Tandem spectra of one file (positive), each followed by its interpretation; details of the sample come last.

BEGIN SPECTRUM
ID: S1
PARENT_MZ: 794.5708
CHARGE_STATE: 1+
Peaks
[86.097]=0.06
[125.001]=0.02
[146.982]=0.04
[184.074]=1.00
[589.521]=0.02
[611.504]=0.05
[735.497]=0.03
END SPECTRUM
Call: Composition C43H82NNaO8P+; not identified further. Likely class: Glycerophospholipids. This ion alone may not settle the call. Confidence 0.98. Elutes at 9.8 min. Collision energy 25.
Assigned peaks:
86.097: C5H12N+
146.982: C2H5NaO4P+

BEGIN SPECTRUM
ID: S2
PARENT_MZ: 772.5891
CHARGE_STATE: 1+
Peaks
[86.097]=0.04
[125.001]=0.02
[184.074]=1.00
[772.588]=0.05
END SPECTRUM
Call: C43H83NO8P+; most likely C43H82NO8P as [M+H]+. No structure assigned. Likely class: Glycerophospholipids. Confidence 0.99. Elutes at 9.8 min. Collision energy 25.
Assigned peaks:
184.074: C5H15NO4P+
772.588: C43H83NO8P+ (precursor)

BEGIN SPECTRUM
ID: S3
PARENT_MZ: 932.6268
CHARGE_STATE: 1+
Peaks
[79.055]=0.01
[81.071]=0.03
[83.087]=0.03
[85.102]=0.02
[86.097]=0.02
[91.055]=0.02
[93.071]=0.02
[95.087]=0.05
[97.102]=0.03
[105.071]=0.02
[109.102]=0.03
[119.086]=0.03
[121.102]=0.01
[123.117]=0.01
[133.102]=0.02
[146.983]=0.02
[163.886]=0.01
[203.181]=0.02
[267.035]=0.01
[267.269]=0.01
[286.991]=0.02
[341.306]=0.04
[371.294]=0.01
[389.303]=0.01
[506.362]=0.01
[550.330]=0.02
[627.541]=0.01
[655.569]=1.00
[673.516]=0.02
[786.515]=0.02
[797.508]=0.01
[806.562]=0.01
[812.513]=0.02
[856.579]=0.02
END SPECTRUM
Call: C49H91NO13P+; most likely C49H87O13P as [M+NH4]+. No structure assigned. Likely class: Glycerophospholipids. Confidence 0.97. Elutes at 9.8 min. Collision energy 25.
Assigned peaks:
95.087: C7H11+
655.569: C43H75O4+

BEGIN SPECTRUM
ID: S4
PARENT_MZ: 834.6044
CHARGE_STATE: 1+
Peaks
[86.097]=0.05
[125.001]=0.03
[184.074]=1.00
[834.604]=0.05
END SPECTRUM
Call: C48H85NO8P+; most likely C48H84NO8P as [M+H]+. No structure assigned. Likely class: Glycerophospholipids. Confidence 1.00. Elutes at 9.8 min. Collision energy 25.
Assigned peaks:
86.097: C5H12N+
184.074: C5H15NO4P+
834.604: C48H85NO8P+ (precursor)

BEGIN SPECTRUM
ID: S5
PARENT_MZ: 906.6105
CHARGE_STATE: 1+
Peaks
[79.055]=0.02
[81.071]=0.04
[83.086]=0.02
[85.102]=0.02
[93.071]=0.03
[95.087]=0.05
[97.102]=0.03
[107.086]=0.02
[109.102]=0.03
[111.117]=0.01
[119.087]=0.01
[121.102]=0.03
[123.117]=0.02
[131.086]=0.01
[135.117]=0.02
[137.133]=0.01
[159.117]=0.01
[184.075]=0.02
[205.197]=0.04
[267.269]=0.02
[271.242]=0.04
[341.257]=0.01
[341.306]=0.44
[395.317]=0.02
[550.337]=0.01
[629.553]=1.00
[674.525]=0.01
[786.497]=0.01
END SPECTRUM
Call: Lipid: PI 38:3 (C47H85O13P, [M+NH4]+). Elutes at 9.8 min. Collision energy 25.
Assigned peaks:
95.087: C7H11+
629.553: C41H73O4+

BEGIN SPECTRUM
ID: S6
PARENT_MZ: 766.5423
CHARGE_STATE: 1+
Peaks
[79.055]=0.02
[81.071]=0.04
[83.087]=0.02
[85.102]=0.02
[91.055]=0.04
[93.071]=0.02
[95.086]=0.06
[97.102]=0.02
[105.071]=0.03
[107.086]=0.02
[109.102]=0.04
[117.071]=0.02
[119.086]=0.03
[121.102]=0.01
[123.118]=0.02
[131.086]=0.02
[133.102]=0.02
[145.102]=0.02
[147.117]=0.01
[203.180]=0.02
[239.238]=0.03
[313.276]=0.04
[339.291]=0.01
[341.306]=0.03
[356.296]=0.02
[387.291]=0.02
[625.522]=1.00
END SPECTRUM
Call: PE 38:5, C43H76NO8P, [M+H]+; phosphatidylethanolamine by its class-specific fragments. Elutes at 9.9 min. Collision energy 25.
Assigned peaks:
81.071: C6H9+
91.055: C7H7+
95.086: C7H11+
313.276: C19H37O3+

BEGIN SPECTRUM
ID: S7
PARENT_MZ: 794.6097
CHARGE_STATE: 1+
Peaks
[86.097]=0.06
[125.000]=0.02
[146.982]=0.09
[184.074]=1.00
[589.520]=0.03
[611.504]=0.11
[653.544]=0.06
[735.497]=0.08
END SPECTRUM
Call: C46H85NO7P+; most likely C46H84NO7P as [M+H]+. No structure assigned. Likely class: Glycerophospholipids. Confidence 0.93. Elutes at 9.9 min. Collision energy 25.
Assigned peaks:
86.097: C5H12N+
184.074: C5H15NO4P+
611.504: C33H72O7P+

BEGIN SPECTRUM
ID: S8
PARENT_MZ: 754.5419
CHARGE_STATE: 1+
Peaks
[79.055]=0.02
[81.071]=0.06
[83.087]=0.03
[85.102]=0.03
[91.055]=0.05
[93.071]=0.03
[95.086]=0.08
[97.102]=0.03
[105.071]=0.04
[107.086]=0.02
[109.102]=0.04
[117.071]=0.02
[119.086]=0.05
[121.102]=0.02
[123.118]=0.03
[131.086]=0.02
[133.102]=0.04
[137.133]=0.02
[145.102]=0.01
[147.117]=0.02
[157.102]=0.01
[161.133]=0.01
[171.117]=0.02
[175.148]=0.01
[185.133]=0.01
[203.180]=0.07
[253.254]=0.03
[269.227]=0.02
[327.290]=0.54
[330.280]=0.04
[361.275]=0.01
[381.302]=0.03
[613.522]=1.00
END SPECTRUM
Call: Fragments are those of a phosphatidylethanolamine. Mass fits PE 37:4, C42H76NO8P, as [M+H]+. Sum composition; the individual chains are not resolved. Elutes at 9.9 min. Collision energy 25.
Assigned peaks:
81.071: C6H9+
91.055: C7H7+
95.086: C7H11+
109.102: C8H13+
119.086: C9H11+
203.180: C15H23+

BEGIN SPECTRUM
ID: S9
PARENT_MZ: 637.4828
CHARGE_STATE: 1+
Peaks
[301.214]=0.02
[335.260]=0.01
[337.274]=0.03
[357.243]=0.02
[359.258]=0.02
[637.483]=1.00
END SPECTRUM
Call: C39H66NaO5+; most likely C39H66O5 as [M+Na]+. No structure assigned. Likely class: Glycerolipids. Confidence 0.95. Elutes at 9.9 min. Collision energy 25.
Assigned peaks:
337.274: C19H38NaO3+
357.243: C21H34NaO3+
359.258: C21H36NaO3+
637.483: C39H66NaO5+ (precursor)

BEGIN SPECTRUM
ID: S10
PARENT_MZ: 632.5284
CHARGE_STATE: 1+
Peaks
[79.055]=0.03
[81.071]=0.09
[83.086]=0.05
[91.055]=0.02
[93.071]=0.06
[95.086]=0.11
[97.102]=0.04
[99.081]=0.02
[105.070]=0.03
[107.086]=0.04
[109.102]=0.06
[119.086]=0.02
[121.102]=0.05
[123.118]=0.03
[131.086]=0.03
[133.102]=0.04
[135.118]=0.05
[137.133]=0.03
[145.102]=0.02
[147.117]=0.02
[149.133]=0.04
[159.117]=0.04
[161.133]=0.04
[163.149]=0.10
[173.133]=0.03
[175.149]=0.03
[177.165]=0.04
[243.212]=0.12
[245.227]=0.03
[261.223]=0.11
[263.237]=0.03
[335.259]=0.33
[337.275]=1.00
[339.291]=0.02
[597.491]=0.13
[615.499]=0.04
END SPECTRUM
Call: Fragments are those of a diacylglycerol. Mass fits DG 18:2_18:3, C39H66O5, as [M+NH4]+. Elutes at 10.0 min. Collision energy 25.
Assigned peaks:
81.071: C6H9+
83.086: C6H11+
93.071: C7H9+
95.086: C7H11+
107.086: C8H11+
109.102: C8H13+
121.102: C9H13+
133.102: C10H13+
135.118: C10H15+
149.133: C11H17+
163.149: C12H19+
177.165: C13H21+
261.223: C18H29O+
597.491: C39H65O4+ (H2O + NH3 lost)

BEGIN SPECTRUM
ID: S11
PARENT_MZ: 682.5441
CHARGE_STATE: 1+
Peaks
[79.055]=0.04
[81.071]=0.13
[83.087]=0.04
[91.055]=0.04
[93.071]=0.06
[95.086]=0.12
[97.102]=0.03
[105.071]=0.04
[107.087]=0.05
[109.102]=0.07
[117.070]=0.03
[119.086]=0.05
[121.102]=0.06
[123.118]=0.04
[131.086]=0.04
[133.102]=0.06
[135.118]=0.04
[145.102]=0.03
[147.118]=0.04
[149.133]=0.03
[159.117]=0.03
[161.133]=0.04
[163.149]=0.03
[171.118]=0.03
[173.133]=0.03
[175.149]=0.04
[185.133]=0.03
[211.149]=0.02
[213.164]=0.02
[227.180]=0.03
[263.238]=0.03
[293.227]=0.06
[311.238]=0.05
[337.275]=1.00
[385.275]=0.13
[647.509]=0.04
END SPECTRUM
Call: diacylglycerol; DG 18:2_22:6; C43H68O5; [M+NH4]+. Elutes at 10.0 min. Collision energy 25.
Assigned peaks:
81.071: C6H9+
83.087: C6H11+
91.055: C7H7+
93.071: C7H9+
95.086: C7H11+
107.087: C8H11+
109.102: C8H13+
119.086: C9H11+
121.102: C9H13+
123.118: C9H15+
133.102: C10H13+
135.118: C10H15+
147.118: C11H15+
161.133: C12H17+

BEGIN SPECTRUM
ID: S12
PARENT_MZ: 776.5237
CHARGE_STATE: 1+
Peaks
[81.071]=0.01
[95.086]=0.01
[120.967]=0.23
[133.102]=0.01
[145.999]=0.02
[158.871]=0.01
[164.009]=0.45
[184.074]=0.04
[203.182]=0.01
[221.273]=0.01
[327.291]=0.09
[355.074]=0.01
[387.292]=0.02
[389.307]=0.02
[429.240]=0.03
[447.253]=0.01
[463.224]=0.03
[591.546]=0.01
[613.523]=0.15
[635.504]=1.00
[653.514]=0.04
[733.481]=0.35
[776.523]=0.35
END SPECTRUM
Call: C42H76NNaO8P+; most likely C42H76NO8P as [M+Na]+. No structure assigned. Likely class: Glycerophospholipids. Confidence 0.96. Elutes at 10.0 min. Collision energy 25.
Assigned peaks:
164.009: C2H8NNaO4P+
635.504: C40H68NaO4+
776.523: C42H76NNaO8P+ (precursor)

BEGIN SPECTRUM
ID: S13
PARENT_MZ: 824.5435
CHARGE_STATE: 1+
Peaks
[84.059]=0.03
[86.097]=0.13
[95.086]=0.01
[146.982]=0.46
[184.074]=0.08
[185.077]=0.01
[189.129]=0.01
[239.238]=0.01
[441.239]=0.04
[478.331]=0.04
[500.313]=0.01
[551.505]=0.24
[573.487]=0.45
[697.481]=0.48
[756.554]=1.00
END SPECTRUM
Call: No annotation. Elutes at 10.1 min. Collision energy 25.

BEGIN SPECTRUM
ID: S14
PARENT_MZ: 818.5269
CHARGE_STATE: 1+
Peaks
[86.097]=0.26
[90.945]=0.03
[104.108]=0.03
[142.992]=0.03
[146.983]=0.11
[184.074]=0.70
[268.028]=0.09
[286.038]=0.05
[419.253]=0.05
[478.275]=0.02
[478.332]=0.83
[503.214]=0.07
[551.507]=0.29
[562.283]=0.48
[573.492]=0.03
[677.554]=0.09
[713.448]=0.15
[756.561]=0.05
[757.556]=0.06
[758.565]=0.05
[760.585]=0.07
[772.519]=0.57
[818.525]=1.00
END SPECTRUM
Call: Unknown. Elutes at 10.1 min. Collision energy 25.

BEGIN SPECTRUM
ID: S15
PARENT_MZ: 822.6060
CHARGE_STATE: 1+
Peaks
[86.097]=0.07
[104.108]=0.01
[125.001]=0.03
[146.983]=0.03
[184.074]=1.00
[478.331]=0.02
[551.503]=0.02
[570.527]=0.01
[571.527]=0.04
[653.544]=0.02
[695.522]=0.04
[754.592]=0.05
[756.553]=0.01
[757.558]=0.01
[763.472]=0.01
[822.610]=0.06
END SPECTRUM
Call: Ion formula probably C47H85NO8P+. Elutes at 10.1 min. Collision energy 25.
Assigned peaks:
86.097: C5H12N+
184.074: C5H15NO4P+
695.522: C44H72O4P+
822.610: C47H85NO8P+ (precursor)

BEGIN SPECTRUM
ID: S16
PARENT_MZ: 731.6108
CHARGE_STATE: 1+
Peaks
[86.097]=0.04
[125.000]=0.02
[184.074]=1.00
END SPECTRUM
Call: Composition C41H84N2O6P+; not identified further. Likely class: Sphingolipids. Confidence 1.00. Elutes at 10.1 min. Collision energy 25.
Assigned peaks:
86.097: C5H12N+
184.074: C5H15NO4P+

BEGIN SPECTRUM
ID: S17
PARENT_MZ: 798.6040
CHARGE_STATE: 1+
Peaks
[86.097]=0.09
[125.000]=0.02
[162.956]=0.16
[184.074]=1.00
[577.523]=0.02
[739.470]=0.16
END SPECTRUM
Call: Composition C45H85NO8P+; not identified further. Likely class: Glycerophospholipids. Confidence 1.00. Elutes at 10.1 min. Collision energy 25.
Assigned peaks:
86.097: C5H12N+
184.074: C5H15NO4P+

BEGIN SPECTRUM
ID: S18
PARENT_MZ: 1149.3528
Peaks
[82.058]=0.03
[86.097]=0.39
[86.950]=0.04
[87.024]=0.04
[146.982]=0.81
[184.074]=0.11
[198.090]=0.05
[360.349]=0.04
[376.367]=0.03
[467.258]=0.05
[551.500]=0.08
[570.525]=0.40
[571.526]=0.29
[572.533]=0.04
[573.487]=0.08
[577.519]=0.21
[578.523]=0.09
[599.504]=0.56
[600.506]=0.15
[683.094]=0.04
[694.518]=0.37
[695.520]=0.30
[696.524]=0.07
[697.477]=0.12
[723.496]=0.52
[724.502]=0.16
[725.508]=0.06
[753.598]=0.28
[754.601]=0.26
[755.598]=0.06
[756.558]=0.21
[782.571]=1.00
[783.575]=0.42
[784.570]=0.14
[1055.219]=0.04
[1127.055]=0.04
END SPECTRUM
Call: Unknown. Elutes at 10.2 min. Collision energy 25.

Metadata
Organism or sample type: Mus musculus
Instrument: Thermo Q Exactive Plus Orbitrap
Study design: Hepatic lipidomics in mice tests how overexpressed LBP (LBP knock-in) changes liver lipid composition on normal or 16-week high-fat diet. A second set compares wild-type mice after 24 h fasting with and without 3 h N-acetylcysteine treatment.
Method: positive mode, reversed phase C18
Material: liver
Genotype: wild type
Treatment: high-fat diet
Time: 16 weeks
Project: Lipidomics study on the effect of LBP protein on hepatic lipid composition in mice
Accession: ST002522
